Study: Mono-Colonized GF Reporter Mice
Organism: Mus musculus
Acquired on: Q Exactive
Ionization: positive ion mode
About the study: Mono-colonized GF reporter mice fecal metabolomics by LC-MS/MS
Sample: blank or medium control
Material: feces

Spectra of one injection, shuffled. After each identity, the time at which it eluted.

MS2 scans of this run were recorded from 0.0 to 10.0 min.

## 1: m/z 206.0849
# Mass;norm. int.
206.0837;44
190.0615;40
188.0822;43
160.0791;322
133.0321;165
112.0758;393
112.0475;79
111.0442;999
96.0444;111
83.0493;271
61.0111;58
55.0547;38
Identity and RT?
Ion C8H16NO3S+, likely [M+H]+ of C8H15NO3S; structure open. Likely class: Carboxylic acids and derivatives. tR 22 s.
Peaks: 206.0837 precursor | 160.0791 C7H14NOS+ (CH2O2 lost) | 133.0321 C5H9O2S+ (C3H7NO lost) | 112.0758 C6H10NO+ (C2H6O2S lost) | 111.0442 C6H7O2+ (C2H9NOS lost) | 96.0444 C5H6NO+ | 83.0493 C5H7O+ | 61.0111 C2H5S+

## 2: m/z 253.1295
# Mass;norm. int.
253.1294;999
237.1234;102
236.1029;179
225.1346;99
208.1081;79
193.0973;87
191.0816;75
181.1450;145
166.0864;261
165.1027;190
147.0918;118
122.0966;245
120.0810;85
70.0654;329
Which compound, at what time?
Ion C11H17N4O3+, likely [M+H]+ of C11H16N4O3; structure open. tR 41 s.
Peaks: 253.1294 precursor | 236.1029 C11H14N3O3+ (NH3 lost) | 225.1346 C10H17N4O2+ (CO lost) | 208.1081 C10H14N3O2+ (CH3NO lost) | 193.0973 C10H13N2O2+ (CH4N2O lost) | 191.0816 C10H11N2O2+ (CH6N2O lost) | 181.1450 C9H17N4+ (C2O3 lost) | 166.0864 C9H12NO2+ (C2H5N3O lost) | 165.1027 C9H13N2O+ (C2H4N2O2 lost) | 147.0918 C9H11N2+ | 122.0966 C8H12N+ | 120.0810 C8H10N+ | 70.0654 C4H8N+

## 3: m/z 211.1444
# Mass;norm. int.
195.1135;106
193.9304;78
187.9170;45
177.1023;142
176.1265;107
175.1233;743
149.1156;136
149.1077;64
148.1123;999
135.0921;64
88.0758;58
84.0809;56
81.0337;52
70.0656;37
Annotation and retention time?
The ion is C11H19N2O2+. tR 60 s.
Peaks: 195.1135 C10H15N2O2+ (CH4 lost) | 177.1023 C10H13N2O+ (CH6O lost) | 175.1233 C11H15N2+ (2 H2O lost) | 149.1077 C9H13N2+ (C2H6O2 lost) | 148.1123 C10H14N+ (CH5NO2 lost) | 135.0921 C8H11N2+ (C3H8O2 lost) | 88.0758 C4H10NO+ | 84.0809 C5H10N+ | 81.0337 C5H5O+

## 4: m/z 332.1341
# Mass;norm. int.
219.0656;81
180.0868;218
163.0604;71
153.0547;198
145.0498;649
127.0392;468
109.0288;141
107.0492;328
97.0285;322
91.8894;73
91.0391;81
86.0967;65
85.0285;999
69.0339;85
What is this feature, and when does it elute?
The ion is C14H22NO8+. Likely class: Organooxygen compounds. tR 45 s.
Peaks: 219.0656 C12H11O4+ | 180.0868 C6H14NO5+ | 163.0604 C6H11O5+ | 153.0547 C8H9O3+ | 145.0498 C6H9O4+ | 127.0392 C6H7O3+ | 109.0288 C6H5O2+ | 107.0492 C7H7O+ | 97.0285 C5H5O2+ | 91.0391 C3H7O3+ | 85.0285 C4H5O2+ | 69.0339 C4H5O+

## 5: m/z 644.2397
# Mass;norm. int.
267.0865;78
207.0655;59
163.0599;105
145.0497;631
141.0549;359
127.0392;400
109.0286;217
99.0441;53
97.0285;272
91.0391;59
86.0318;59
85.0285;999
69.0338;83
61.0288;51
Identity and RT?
The ion is C25H42NO18+. tR 26 s.
Peaks: 267.0865 C13H15O6+ | 207.0655 C11H11O4+ | 163.0599 C6H11O5+ | 145.0497 C6H9O4+ | 141.0549 C7H9O3+ | 127.0392 C6H7O3+ | 109.0286 C6H5O2+ | 99.0441 C5H7O2+ | 97.0285 C5H5O2+ | 91.0391 C3H7O3+ | 85.0285 C4H5O2+ | 69.0338 C4H5O+ | 61.0288 C2H5O2+

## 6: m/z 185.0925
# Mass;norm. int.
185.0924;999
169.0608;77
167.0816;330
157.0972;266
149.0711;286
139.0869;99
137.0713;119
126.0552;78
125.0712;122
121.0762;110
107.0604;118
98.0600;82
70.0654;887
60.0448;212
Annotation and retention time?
The ion is C8H13N2O3+. tR 22 s.
Peaks: 185.0924 precursor | 169.0608 C7H9N2O3+ (CH4 lost) | 167.0816 C8H11N2O2+ (H2O lost) | 157.0972 C7H13N2O2+ (CO lost) | 149.0711 C8H9N2O+ (2 H2O lost) | 139.0869 C7H11N2O+ (CH2O2 lost) | 137.0713 C7H9N2O+ (CH4O2 lost) | 126.0552 C6H8NO2+ (C2H5NO lost) | 125.0712 C6H9N2O+ (C2H4O2 lost) | 121.0762 C7H9N2+ (CH2O2 + H2O lost) | 107.0604 C6H7N2+ (C2H6O3 lost) | 98.0600 C5H8NO+ (C3H5NO2 lost) | 70.0654 C4H8N+ | 60.0448 C2H6NO+

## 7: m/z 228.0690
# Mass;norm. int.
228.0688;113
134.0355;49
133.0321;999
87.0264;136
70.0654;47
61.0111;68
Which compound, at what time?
Tentative composition C10H14NO3S+. tR 38 s.
Ranked candidates for C10H14NO3S [M]+: CSCCC(C(=O)O)[n+]1cccc(O)c1 (in silico) (17%) | none of these (83%)
Peaks: 228.0688 precursor | 133.0321 C5H9O2S+ (C5H5NO lost) | 87.0264 C4H7S+ | 70.0654 C4H8N+ | 61.0111 C2H5S+

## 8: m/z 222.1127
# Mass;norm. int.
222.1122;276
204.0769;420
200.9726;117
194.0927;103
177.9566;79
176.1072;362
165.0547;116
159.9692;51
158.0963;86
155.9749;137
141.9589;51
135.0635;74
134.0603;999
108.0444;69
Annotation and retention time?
Ion C12H16NO3+, likely [M+H]+ of C12H15NO3; structure open. tR 42 s.
Peaks: 222.1122 precursor | 176.1072 C11H14NO+ (CH2O2 lost) | 165.0547 C9H9O3+ (C3H7N lost) | 158.0963 C11H12N+ (CH2O2 + H2O lost) | 134.0603 C8H8NO+ (C4H8O2 lost) | 108.0444 C6H6NO+

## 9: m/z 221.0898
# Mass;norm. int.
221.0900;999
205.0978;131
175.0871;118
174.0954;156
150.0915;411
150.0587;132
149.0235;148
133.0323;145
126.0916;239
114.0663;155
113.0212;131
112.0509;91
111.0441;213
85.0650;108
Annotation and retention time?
Ion C9H14N2NaO3+, likely [M+Na]+ of C9H14N2O3; structure open. Likely class: Diazines. Another ion of the same compound would help confirm this. tR 28 s.
Peaks: 221.0900 precursor | 150.0915 C9H12NO+ (H2NNaO2 lost) | 126.0916 C7H12NO+ (C2H2NNaO2 lost) | 113.0212 C3H6NaO3+ | 111.0441 C6H7O2+ | 85.0650 C5H9O+

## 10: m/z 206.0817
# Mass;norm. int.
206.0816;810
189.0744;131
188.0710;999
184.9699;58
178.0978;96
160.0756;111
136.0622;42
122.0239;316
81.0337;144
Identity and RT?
The ion is C11H12NO3+. tR 36 s.
Peaks: 206.0816 precursor | 188.0710 C11H10NO2+ (H2O lost) | 160.0756 C10H10NO+ (CH2O2 lost) | 122.0239 C6H4NO2+ (C5H8O lost) | 81.0337 C5H5O+

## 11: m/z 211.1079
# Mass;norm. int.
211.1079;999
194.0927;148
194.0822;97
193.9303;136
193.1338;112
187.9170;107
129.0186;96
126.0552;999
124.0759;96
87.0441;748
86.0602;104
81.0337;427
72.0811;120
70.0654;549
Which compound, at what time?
The ion is C10H15N2O3+. tR 30 s.
Peaks: 211.1079 precursor | 194.0822 C10H12NO3+ (NH3 lost) | 126.0552 C6H8NO2+ (C4H7NO lost) | 124.0759 C7H10NO+ (C3H5NO2 lost) | 87.0441 C4H7O2+ | 86.0602 C4H8NO+ | 81.0337 C5H5O+ | 72.0811 C4H10N+ | 70.0654 C4H8N+

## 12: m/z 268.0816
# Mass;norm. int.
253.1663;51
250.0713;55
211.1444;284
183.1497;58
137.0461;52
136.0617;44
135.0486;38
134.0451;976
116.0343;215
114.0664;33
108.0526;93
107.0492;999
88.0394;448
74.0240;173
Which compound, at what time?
Ion C12H14NO6+, likely [M+H]+ of C12H13NO6; structure open. Likely class: Carboxylic acids and derivatives. tR 52 s.
Ranked candidates for C12H13NO6 [M+H]+: 2-[[2-(4-hydroxyphenyl)acetyl]amino]butanedioic acid, O=C(O)CC(NC(=O)Cc1ccc(O)cc1)C(=O)O (in silico) (21%) | none of these (79%)
Peaks: 250.0713 C12H12NO5+ (H2O lost) | 134.0451 C4H8NO4+ | 116.0343 C4H6NO3+ | 107.0492 C7H7O+ | 88.0394 C3H6NO2+ | 74.0240 C2H4NO2+

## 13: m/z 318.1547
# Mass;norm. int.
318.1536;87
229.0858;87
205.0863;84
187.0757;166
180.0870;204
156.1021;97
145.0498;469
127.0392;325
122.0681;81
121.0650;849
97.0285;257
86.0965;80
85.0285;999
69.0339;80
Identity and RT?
The ion is C14H24NO7+. Likely class: Organooxygen compounds. tR 39 s.
Peaks: 318.1536 precursor | 229.0858 C14H13O3+ (H11NO4 lost) | 205.0863 C12H13O3+ | 187.0757 C12H11O2+ | 180.0870 C6H14NO5+ | 156.1021 C8H14NO2+ | 145.0498 C6H9O4+ | 127.0392 C6H7O3+ | 121.0650 C8H9O+ | 97.0285 C5H5O2+ | 85.0285 C4H5O2+ | 69.0339 C4H5O+

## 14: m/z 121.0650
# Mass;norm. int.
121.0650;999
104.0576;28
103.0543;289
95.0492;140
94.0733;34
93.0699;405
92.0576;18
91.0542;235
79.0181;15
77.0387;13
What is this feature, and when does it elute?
The ion is C8H9O+. tR 21 s.
Peaks: 121.0650 precursor | 103.0543 C8H7+ (H2O lost) | 95.0492 C6H7O+ (C2H2 lost) | 93.0699 C7H9+ (CO lost) | 91.0542 C7H7+ (CH2O lost)

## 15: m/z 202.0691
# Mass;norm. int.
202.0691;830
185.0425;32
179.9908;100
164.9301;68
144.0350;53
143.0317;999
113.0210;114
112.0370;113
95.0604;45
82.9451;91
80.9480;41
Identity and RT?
Ion C6H13NNaO5+, likely [M+Na]+ of C6H13NO5; structure open. tR 13 s.
Peaks: 202.0691 precursor | 143.0317 C4H8NaO4+ (C2H5NO lost) | 113.0210 C3H6NaO3+ (C3H7NO2 lost) | 112.0370 C3H7NNaO2+ (C3H6O3 lost)

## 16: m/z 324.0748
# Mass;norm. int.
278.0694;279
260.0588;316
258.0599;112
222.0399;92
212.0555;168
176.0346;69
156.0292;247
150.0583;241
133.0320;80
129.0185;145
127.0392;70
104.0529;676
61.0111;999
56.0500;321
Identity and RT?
The ion is C11H18NO8S+. Likely class: Carboxylic acids and derivatives. tR 53 s.
Peaks: 278.0694 C10H16NO6S+ (CH2O2 lost) | 260.0588 C10H14NO5S+ (CH2O2 + H2O lost) | 258.0599 C10H12NO7+ (CH6OS lost) | 222.0399 C10H8NO5+ | 212.0555 C9H10NO5+ | 176.0346 C9H6NO3+ | 156.0292 C6H6NO4+ | 150.0583 C5H12NO2S+ | 133.0320 C5H9O2S+ | 129.0185 C5H5O4+ | 127.0392 C6H7O3+ | 104.0529 C4H10NS+ | 61.0111 C2H5S+ | 56.0500 C3H6N+

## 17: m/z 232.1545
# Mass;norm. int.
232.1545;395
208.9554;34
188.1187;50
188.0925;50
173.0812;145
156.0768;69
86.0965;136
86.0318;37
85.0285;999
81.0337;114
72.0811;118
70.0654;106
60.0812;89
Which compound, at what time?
acylcarnitine; CAR 4:0; C11H21NO4; [M+H]+. tR 41 s.
Peaks: 232.1545 precursor | 188.0925 C8H14NO4+ (C3H8 lost) | 173.0812 C8H13O4+ (C3H9N lost) | 86.0965 C5H12N+ | 85.0285 C4H5O2+ | 81.0337 C5H5O+ | 72.0811 C4H10N+ | 70.0654 C4H8N+ | 60.0812 C3H10N+

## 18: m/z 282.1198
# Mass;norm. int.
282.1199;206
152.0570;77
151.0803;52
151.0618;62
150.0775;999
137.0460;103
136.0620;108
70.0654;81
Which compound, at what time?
The ion is C11H16N5O4+. tR 29 s.
Peaks: 282.1199 precursor | 152.0570 C5H6N5O+ | 151.0618 C6H7N4O+ | 150.0775 C6H8N5+ | 137.0460 C5H5N4O+ | 136.0620 C5H6N5+ | 70.0654 C4H8N+

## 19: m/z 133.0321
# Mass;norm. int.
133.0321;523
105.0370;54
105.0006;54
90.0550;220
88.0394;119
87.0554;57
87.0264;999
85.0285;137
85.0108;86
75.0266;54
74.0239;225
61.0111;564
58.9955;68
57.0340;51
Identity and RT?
Ion C5H9O2S+, likely [M+H]+ of C5H8O2S; structure open. tR 17 s.
Ranked candidates for C5H8O2S [M+H]+: 3-methylsulfanyloxolan-2-one, CSC1CCOC1=O (42%) | none of these (58%)
Peaks: 133.0321 precursor | 105.0370 C4H9OS+ (CO lost) | 105.0006 C3H5O2S+ (C2H4 lost) | 87.0264 C4H7S+ (CH2O2 lost) | 85.0285 C4H5O2+ (CH4S lost) | 85.0108 C4H5S+ (CH4O2 lost) | 61.0111 C2H5S+ (C3H4O2 lost) | 58.9955 C2H3S+ (C3H6O2 lost) | 57.0340 C3H5O+ (C2H4OS lost)

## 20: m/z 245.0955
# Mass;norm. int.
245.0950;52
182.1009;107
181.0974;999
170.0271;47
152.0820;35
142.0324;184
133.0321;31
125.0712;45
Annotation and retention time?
The ion is C10H17N2O3S+. Likely class: Carboxylic acids and derivatives. tR 29 s.
Ranked candidates for C10H16N2O3S [M+H]+: Cyclo(L-Pro-OMet), C[S+]([O-])CCC1NC(=O)C2CCCN2C1=O (10%) | none of these (90%)
Peaks: 245.0950 precursor | 181.0974 C9H13N2O2+ (CH4OS lost) | 170.0271 C7H8NO2S+ (C3H9NO lost) | 142.0324 C6H8NOS+ | 125.0712 C6H9N2O+

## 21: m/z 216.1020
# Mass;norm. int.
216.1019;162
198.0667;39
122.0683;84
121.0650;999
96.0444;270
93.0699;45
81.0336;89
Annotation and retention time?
Ion C13H14NO2+, likely [M+H]+ of C13H13NO2; structure open. tR 47 s.
Peaks: 216.1019 precursor | 121.0650 C8H9O+ (C5H5NO lost) | 96.0444 C5H6NO+ | 93.0699 C7H9+ | 81.0336 C5H5O+

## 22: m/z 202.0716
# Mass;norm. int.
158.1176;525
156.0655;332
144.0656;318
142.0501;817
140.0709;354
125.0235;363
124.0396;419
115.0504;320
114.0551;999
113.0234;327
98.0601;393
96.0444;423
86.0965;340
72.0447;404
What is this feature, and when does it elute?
The ion is C8H12NO5+. tR 25 s.
Ranked candidates: CC(=O)NC1C(=O)OC(CO)C(O)C1O as [M+H-H2O]+ (19%) | CC(=O)NC1C2OCC(O2)C2OC12O as [M+H]+ (5%) | none of these (76%)
Peaks: 156.0655 C7H10NO3+ (CH2O2 lost) | 144.0656 C6H10NO3+ (C2H2O2 lost) | 142.0501 C6H8NO3+ (C2H4O2 lost) | 140.0709 C7H10NO2+ (CH2O3 lost) | 125.0235 C6H5O3+ (C2H7NO2 lost) | 124.0396 C6H6NO2+ (C2H6O3 lost) | 114.0551 C5H8NO2+ (C3H4O3 lost) | 113.0234 C5H5O3+ (C3H7NO2 lost) | 98.0601 C5H8NO+ | 96.0444 C5H6NO+ | 86.0965 C5H12N+ | 72.0447 C3H6NO+

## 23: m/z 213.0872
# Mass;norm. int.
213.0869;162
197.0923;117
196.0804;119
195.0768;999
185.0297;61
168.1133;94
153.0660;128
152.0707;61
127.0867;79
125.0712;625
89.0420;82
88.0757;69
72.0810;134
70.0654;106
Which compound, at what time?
Ion C9H13N2O4+, likely [M+H]+ of C9H12N2O4; structure open. tR 27 s.
Ranked candidates for C9H12N2O4 [M+H]+: O=C(O)CC1NC(=O)C2CCCN2C1=O (12%) | none of these (88%)
Peaks: 213.0869 precursor | 195.0768 C9H11N2O3+ (H2O lost) | 153.0660 C7H9N2O2+ (C2H4O2 lost) | 152.0707 C8H10NO2+ (CH3NO2 lost) | 127.0867 C6H11N2O+ (C3H2O3 lost) | 125.0712 C6H9N2O+ (C3H4O3 lost) | 88.0757 C4H10NO+ | 72.0810 C4H10N+ | 70.0654 C4H8N+

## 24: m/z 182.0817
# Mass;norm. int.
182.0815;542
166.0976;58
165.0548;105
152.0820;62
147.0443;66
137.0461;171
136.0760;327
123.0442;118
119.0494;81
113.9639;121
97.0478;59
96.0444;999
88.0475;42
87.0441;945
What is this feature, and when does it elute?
The ion is C9H12NO3+. tR 19 s.
Peaks: 182.0815 precursor | 165.0548 C9H9O3+ (NH3 lost) | 147.0443 C9H7O2+ (H2O + NH3 lost) | 136.0760 C8H10NO+ (CH2O2 lost) | 123.0442 C7H7O2+ (C2H5NO lost) | 119.0494 C8H7O+ (CH5NO2 lost) | 96.0444 C5H6NO+ (C4H6O2 lost) | 87.0441 C4H7O2+ (C5H5NO lost)

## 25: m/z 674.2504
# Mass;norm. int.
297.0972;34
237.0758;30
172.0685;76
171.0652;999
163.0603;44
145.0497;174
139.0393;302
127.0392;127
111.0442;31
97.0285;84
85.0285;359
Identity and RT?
Ion C26H44NO19+, likely [M+NH4]+ of C26H40O19; structure open. tR 28 s.
Peaks: 171.0652 C8H11O4+ | 163.0603 C6H11O5+ | 145.0497 C6H9O4+ | 139.0393 C7H7O3+ | 127.0392 C6H7O3+ | 97.0285 C5H5O2+ | 85.0285 C4H5O2+

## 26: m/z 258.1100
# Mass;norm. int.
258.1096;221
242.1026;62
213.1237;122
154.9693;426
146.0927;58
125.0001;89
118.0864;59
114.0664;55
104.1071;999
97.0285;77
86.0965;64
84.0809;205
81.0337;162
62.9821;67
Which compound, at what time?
The ion is C8H21NO6P+. Likely class: Glycerophospholipids. tR 18 s.
Peaks: 258.1096 precursor | 125.0001 C2H6O4P+ | 118.0864 C5H12NO2+ | 104.1071 C5H14NO+ | 97.0285 C5H5O2+ | 86.0965 C5H12N+ | 84.0809 C5H10N+ | 81.0337 C5H5O+

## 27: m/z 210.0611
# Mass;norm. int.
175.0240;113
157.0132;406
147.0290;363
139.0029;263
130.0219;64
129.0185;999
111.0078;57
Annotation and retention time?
Putatively Citric acid (C6H8O7, [M+NH4]+): O=C(O)CC(O)(CC(=O)O)C(=O)O. tR 20 s.
Peaks: 175.0240 C6H7O6+ (H2O + NH3 lost) | 157.0132 C6H5O5+ (2 H2O + NH3 lost) | 147.0290 C5H7O5+ (CH5NO2 lost) | 129.0185 C5H5O4+ (CH7NO3 lost) | 111.0078 C5H3O3+ (CH9NO4 lost)

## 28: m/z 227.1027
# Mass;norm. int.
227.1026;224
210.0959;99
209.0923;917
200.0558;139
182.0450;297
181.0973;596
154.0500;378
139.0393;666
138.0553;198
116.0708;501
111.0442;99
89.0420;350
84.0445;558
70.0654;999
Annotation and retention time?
Ion C10H15N2O4+, likely [M+H]+ of C10H14N2O4; structure open. Likely class: Carboxylic acids and derivatives. tR 34 s.
Peaks: 227.1026 precursor | 209.0923 C10H13N2O3+ (H2O lost) | 182.0450 C8H8NO4+ (C2H7N lost) | 181.0973 C9H13N2O2+ (CH2O2 lost) | 154.0500 C7H8NO3+ (C3H7NO lost) | 139.0393 C7H7O3+ (C3H8N2O lost) | 138.0553 C7H8NO2+ (C3H7NO2 lost) | 116.0708 C5H10NO2+ | 111.0442 C6H7O2+ | 84.0445 C4H6NO+ | 70.0654 C4H8N+

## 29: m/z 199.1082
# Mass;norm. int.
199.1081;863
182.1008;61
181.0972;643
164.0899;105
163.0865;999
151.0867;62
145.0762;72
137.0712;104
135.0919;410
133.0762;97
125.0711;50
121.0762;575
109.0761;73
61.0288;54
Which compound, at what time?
Ion C9H15N2O3+, likely [M+H]+ of C9H14N2O3; structure open. Likely class: Diazines. tR 28 s.
Ranked candidates for C9H14N2O3 [M+H]+: 2-Methyl-3-(2',3',4'-trihydroxybutyl)pyrazine, Cc1nccnc1CC(O)C(O)CO (26%) | 4-(6-methylpyrazin-2-yl)butane-1,2,3-triol, Cc1cncc(CC(O)C(O)CO)n1 (22%) | none of these (52%)
Peaks: 199.1081 precursor | 181.0972 C9H13N2O2+ (H2O lost) | 163.0865 C9H11N2O+ (2 H2O lost) | 151.0867 C8H11N2O+ (CH4O2 lost) | 145.0762 C9H9N2+ (3 H2O lost) | 137.0712 C7H9N2O+ (C2H6O2 lost) | 135.0919 C8H11N2+ (CH2O2 + H2O lost) | 133.0762 C8H9N2+ (CH6O3 lost) | 125.0711 C6H9N2O+ (C3H6O2 lost) | 121.0762 C7H9N2+ (C2H6O3 lost) | 109.0761 C6H9N2+ (C3H6O3 lost) | 61.0288 C2H5O2+
